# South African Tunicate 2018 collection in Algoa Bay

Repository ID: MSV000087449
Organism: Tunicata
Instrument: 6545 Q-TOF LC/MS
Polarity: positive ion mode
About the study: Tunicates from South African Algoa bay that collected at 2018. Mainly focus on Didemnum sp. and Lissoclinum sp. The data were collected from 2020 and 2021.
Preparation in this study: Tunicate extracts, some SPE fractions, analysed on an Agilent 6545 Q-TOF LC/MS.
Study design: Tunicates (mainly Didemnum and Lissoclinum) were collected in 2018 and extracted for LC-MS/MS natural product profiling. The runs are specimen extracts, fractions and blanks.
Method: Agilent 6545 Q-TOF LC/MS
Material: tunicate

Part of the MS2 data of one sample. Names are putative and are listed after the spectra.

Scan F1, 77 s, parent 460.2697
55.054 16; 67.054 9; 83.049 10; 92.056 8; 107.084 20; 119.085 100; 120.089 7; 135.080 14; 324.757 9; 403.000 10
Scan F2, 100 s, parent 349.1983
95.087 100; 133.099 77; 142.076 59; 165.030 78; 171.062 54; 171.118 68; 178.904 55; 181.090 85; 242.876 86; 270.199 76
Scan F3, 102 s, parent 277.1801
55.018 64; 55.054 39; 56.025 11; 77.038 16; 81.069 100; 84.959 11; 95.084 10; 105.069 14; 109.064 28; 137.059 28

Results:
F1 (460.2697): The ion is C26H38NO6+. Confidence 0.92.
Fragment ions: m/z 135.080 C9H11O+; m/z 119.085 C9H11+; m/z 83.049 C5H7O+; m/z 67.054 C5H7+; m/z 55.054 C4H7+
F2 (349.1983): Unknown.
F3 (277.1801): The ion is C17H25O3+.
Fragment ions: m/z 137.059 C8H9O2+; m/z 109.064 C7H9O+; m/z 105.069 C8H9+; m/z 81.069 C6H9+; m/z 77.038 C6H5+; m/z 55.054 C4H7+; m/z 55.018 C3H3O+
